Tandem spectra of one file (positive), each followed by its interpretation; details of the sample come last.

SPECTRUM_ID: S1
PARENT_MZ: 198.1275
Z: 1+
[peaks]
74.097,333
91.054,1000 = C7H7+
92.057,49
100.076,163
115.964,93
156.987,57
158.155,303
198.128,75 = precursor
END
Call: The ion is C14H16N+. Likely class: Benzene and substituted derivatives. Estimated probability 1.00. It comes off at 671 s.

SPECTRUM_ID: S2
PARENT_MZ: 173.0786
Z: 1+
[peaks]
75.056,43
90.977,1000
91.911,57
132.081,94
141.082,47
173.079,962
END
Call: Unknown. It comes off at 700 s.

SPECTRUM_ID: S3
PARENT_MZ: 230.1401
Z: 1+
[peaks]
58.066,11 = C3H8N+
82.065,27 = C5H8N+
107.061,23 = C6H7N2+
124.087,75 = C6H10N3+
148.087,163 = C8H10N3+ (loss of C4H6N2)
149.071,9
149.083,20 = C7H9N4+ (loss of C5H7N)
172.087,17 = C10H10N3+ (loss of C2H6N2)
189.114,138 = C10H13N4+ (loss of C2H3N)
190.098,8
190.117,9
213.113,94 = C12H13N4+ (loss of NH3)
230.140,1000 = precursor
END
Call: The ion is C12H16N5+. Likely class: Diazines. Estimated probability 1.00. It comes off at 707 s.

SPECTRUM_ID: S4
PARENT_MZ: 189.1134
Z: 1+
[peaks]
66.034,12 = C4H4N+
107.061,143 = C6H7N2+ (loss of C4H6N2)
123.965,21
148.087,154 = C8H10N3+ (loss of C2H3N)
149.071,17
149.082,7 = C7H9N4+ (loss of C3H4)
172.087,45 = C10H10N3+ (loss of NH3)
173.082,11 = C9H9N4+ (loss of CH4)
189.114,1000 = precursor
END
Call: The ion is C10H13N4+. May be an in-source fragment. Estimated probability 0.99. It comes off at 707 s.

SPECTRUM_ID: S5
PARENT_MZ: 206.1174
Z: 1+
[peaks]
58.066,518 = C3H8N+
83.061,57
107.061,37
113.964,41
115.964,104
121.065,28 = C8H9O+ (loss of C4H7NO)
123.044,286 = C7H7O2+ (loss of C5H9N)
123.964,43
124.087,88
133.975,31
147.080,31 = C10H11O+ (loss of C2H5NO)
148.087,84
149.060,146 = C9H9O2+ (loss of C3H7N)
161.096,63 = C11H13O+ (loss of CH3NO)
164.107,44 = C10H14NO+ (loss of C2H2O)
165.091,103 = C10H13O2+ (loss of C2H3N)
165.114,128
166.097,28
183.002,25
189.091,260 = C12H13O2+ (loss of NH3)
190.097,68
206.118,1000 = precursor
END
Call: The ion is C12H16NO2+. Estimated probability 0.99. It comes off at 706 s.

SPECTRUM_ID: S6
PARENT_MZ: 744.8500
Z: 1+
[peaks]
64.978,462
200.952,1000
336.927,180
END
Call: No confident match or formula. It comes off at 704 s.

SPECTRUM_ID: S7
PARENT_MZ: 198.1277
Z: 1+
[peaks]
74.097,111
91.054,1000 = C7H7+
100.076,43
106.065,41 = C7H8N+ (loss of C7H8)
115.964,120
198.129,67 = precursor
END
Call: The ion is C14H16N+. Likely class: Benzene and substituted derivatives. Estimated probability 1.00. It comes off at 702 s.

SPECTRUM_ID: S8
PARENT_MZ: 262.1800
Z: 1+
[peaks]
57.070,110 = C4H9+
58.066,214 = C3H8N+
164.108,18 = C10H14NO+ (loss of C6H10O)
165.091,14 = C10H13O2+ (loss of C6H11N)
189.091,73 = C12H13O2+ (loss of C4H11N)
205.123,13 = C13H17O2+ (loss of C3H7N)
206.118,34 = C12H16NO2+ (loss of C4H8)
220.170,11 = C14H22NO+ (loss of C2H2O)
221.154,12 = C14H21O2+ (loss of C2H3N)
245.154,56 = C16H21O2+ (loss of NH3)
262.180,1000 = precursor
END
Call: The ion is C16H24NO2+. Estimated probability 1.00. It comes off at 707 s.

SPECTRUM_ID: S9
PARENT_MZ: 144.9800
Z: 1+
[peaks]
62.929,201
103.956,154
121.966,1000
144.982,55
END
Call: Unassigned. It comes off at 677 s.

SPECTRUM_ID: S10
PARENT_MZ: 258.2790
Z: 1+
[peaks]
58.066,521 = C3H8N+
80.948,486
115.087,48
258.279,1000 = precursor
END
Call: The ion is C16H36NO+. Estimated probability 0.98. It comes off at 711 s.

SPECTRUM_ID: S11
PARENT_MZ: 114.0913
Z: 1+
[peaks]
69.034,13 = C4H5O+ (loss of C2H7N)
69.045,12
69.070,7 = C5H9+ (loss of CH3NO)
82.871,7
83.061,8
86.060,101 = C4H8NO+ (loss of C2H4)
96.081,12 = C6H10N+ (loss of H2O)
114.091,1000 = precursor
END
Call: The ion is C6H12NO+. Estimated probability 1.00. It comes off at 672 s.

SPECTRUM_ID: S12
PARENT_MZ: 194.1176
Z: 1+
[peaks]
58.066,175 = C3H8N+
98.103,42
135.044,616 = C8H7O2+ (loss of C3H9N)
194.118,1000 = precursor
END
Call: C11H16NO2+; most likely C11H15NO2 as [M+H]+. No structure assigned. Estimated probability 0.92. It comes off at 638 s.
Possible structures for C11H15NO2 [M+H]+ (probability): 1,3-Benzodioxolylbutanamine, CCC(N)Cc1ccc2c(c1)OCO2 13% | CNC(C)Cc1cccc(C(=O)O)c1 (in silico) 7% | 3-[[ethyl(methyl)amino]methyl]benzoic acid, CCN(C)Cc1cccc(C(=O)O)c1 5% | not listed 75%

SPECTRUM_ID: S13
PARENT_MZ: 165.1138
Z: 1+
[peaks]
83.061,193 = C4H7N2+ (loss of C4H6N2)
84.045,41
107.061,626 = C6H7N2+ (loss of C2H6N2)
124.087,1000 = C6H10N3+ (loss of C2H3N)
125.071,77
125.082,55 = C5H9N4+ (loss of C3H4)
148.087,663 = C8H10N3+ (loss of NH3)
165.114,406 = precursor
END
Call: The ion is C8H13N4+. Estimated probability 1.00. It comes off at 702 s.

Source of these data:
MS platform: Q Exactive
Sample metadata: run type: blank
Title: ONR Primary - Rat - fecal
Accession: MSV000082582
